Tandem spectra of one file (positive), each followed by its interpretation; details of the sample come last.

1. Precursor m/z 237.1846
    [71.0498,43] C4H7O+
    [81.0704,100] C6H9+
    [105.0701,40] C8H9+
    [107.0857,37] C8H11+
    [109.1013,38] C8H13+
    [127.1117,41] C8H15O+
    [133.1011,49] C10H13+
    [151.1116,60] C10H15O+
    [219.1742,40] C15H23O+
    [237.1846,48] precursor
Interpretation: Composition C15H25O2+; not identified further. Confidence 1.00. Collision energy 27.5.

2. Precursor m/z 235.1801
    [58.0658,4] C3H8N+
    [86.0969,100] C5H12N+
    [235.1803,13] precursor
Interpretation: Ion C14H23N2O+, likely [M+H]+ of C14H22N2O; structure open. Confidence 0.99. Collision energy 27.5.

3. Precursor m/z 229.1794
    [55.0550,55] C4H7+
    [83.0497,59] C5H7O+
    [83.0860,42] C6H11+
    [107.0857,35] C8H11+
    [109.1014,78] C8H13+
    [123.1169,46] C9H15+
    [127.1117,38] C8H15O+
    [167.1430,42] C11H19O+
    [169.1222,52] C10H17O2+
    [211.1690,100] C13H23O2+
Interpretation: Ion C13H25O3+, likely [M+H]+ of C13H24O3; structure open. Confidence 0.86. Collision energy 27.5.

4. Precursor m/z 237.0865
    [118.0652,8] C8H8N+
    [128.0496,4] C9H6N+
    [130.0650,9] C9H8N+
    [146.0599,100] C9H8NO+
    [148.0390,9] C8H6NO2+
    [157.0760,10] C10H9N2+
    [174.0549,9] C10H8NO2+
    [191.0814,11] C10H11N2O2+
    [203.0813,9]
    [237.0882,10] precursor
Interpretation: Ion C11H13N2O4+, likely [M+H]+ of C11H12N2O4; structure open. Confidence 0.94. Collision energy 27.5.
Ranked candidates for C11H12N2O4 [M+H]+: O=C(O)C1CC2(OO)c3ccccc3NC2N1 22%; NC(CC12OOC1Nc1ccccc12)C(=O)O 11%; Formylkynurenine, NC(CC(=O)c1ccccc1NC=O)C(=O)O 8%; O=C(O)C1CC2c3ccccc3N(O)C2(O)N1 7%; 2-amino-3-[(3S)-3-hydroperoxyindol-3-yl]propanoic acid, NC(CC1(OO)C=Nc2ccccc21)C(=O)O 6%; other 46%

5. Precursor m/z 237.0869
    [56.9656,4]
    [74.0243,7] C2H4NO2+
    [98.9756,4]
    [116.9860,4]
    [128.0494,3]
    [146.0599,100] C9H8NO+
    [153.0181,6] C7H5O4+
    [237.0869,8] precursor
Interpretation: Composition C11H13N2O4+; not identified further. Confidence 0.99. Collision energy 27.5.
Ranked candidates for C11H12N2O4 [M+H]+: 3-(3-hydroxy-2-oxo-2,3-dihydro-1H-indol-3-yl)-alanine, NC(CC1(O)C(=O)Nc2ccccc21)C(=O)O 34%; O=C(O)C(Cc1c[nH]c2ccc(O)cc12)NO 6%; Formylkynurenine, NC(CC(=O)c1ccccc1NC=O)C(=O)O 4%; other 56%

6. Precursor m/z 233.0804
    [128.0620,10]
    [129.0698,19] C10H9+
    [131.0854,5] C10H11+
    [159.0803,15] C11H11O+
    [172.0516,12] C11H8O2+•
    [187.0752,52] C12H11O2+
    [200.0466,15] C12H8O3+•
    [205.0858,4] C12H13O3+
    [215.0699,100] C13H11O3+
    [233.0804,85] precursor
Interpretation: Composition C13H13O4+; not identified further. Confidence 1.00. Collision energy 27.5.

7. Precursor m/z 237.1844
    [71.0498,63] C4H7O+
    [81.0704,100] C6H9+
    [93.0703,35] C7H9+
    [105.0701,35] C8H9+
    [107.0857,39] C8H11+
    [127.1117,65] C8H15O+
    [133.1010,65] C10H13+
    [151.1115,96] C10H15O+
    [191.0701,43]
    [237.1847,40] precursor
Interpretation: Composition C15H25O2+; not identified further. Confidence 1.00. Collision energy 27.5.

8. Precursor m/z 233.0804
    [128.0621,12] C10H8+•
    [129.0699,45] C10H9+
    [155.0490,12] C11H7O+
    [157.0647,14] C11H9O+
    [158.0726,12] C11H10O+•
    [174.0674,66] C11H10O2+•
    [187.0752,49] C12H11O2+
    [189.0908,58] C12H13O2+
    [215.0697,27] C13H11O3+
    [233.0805,100] precursor
Interpretation: Ion C13H13O4+, likely [M+H]+ of C13H12O4; structure open. Confidence 0.75. Collision energy 27.5.

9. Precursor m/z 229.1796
    [55.0550,70] C4H7+
    [83.0497,71] C5H7O+
    [83.0861,51] C6H11+
    [85.0654,38] C5H9O+
    [109.1014,97] C8H13+
    [123.1169,42] C9H15+
    [127.1118,40] C8H15O+
    [167.1431,39] C11H19O+
    [169.1222,60] C10H17O2+
    [211.1690,100] C13H23O2+
Interpretation: Ion C13H25O3+, likely [M+H]+ of C13H24O3; structure open. Confidence 0.86. Collision energy 27.5.

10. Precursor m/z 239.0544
    [94.0416,3]
    [122.0363,8] C7H6O2+•
    [150.0310,4]
    [178.0258,14] C9H6O4+•
    [179.0336,3] C9H7O4+
    [181.0129,4] C8H5O5+
    [206.0207,67] C10H6O5+•
    [209.0077,22] C9H5O6+
    [224.0312,29] C10H8O6+•
    [239.0546,100] precursor
Interpretation: Ion C11H11O6+, likely [M+H]+ of C11H10O6; structure open. Likely class: Coumarins and derivatives. Confidence 0.98. Collision energy 27.5.
Ranked candidates for C11H10O6 [M+H]+: 5,7-dihydroxy-6,8-dimethoxychromen-2-one, COc1c(O)c(OC)c2oc(=O)ccc2c1O (in silico) 14%; 7,8-dihydroxy-5,6-dimethoxychromen-2-one, COc1c(O)c(O)c2oc(=O)ccc2c1OC 6%; 6,8-Dihydroxy-5,7-dimethoxycoumarin, COc1c(O)c(OC)c2ccc(=O)oc2c1O 5%; other 75%

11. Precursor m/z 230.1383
    [94.0655,11] C6H8N+
    [98.0603,12] C5H8NO+
    [110.0602,13] C6H8NO+
    [122.0601,25] C7H8NO+
    [140.0704,25] C7H10NO2+
    [154.0861,39] C8H12NO2+
    [166.1226,9] C10H16NO+
    [194.1177,23] C11H16NO2+
    [212.1279,14] C11H18NO3+
    [230.1382,100] precursor
Interpretation: Composition C11H20NO4+; not identified further. Confidence 0.99. Collision energy 27.5.

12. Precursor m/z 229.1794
    [55.0550,41] C4H7+
    [81.0704,24] C6H9+
    [83.0497,45] C5H7O+
    [83.0860,35] C6H11+
    [109.1014,67] C8H13+
    [123.1169,39] C9H15+
    [127.1116,35] C8H15O+
    [167.1429,39] C11H19O+
    [169.1221,43] C10H17O2+
    [211.1689,100] C13H23O2+
Interpretation: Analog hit: 12-Hydroxy lauric acid | O=C(O)CCCCCCCCCCCO | [M+H-H2O]+ | delta +30.0106 | +CH2O. 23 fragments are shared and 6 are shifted. That gives C13H25O3+. The scaffold is a hypothesis. Collision energy 27.5.

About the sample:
Species named by the depositors: Quercus aliena var. acutiserrata
Instrument: Q Exactive
Study: Reference metabolome of Quercus aliena var. acutiserrata, several tissues, redundant spectra removed
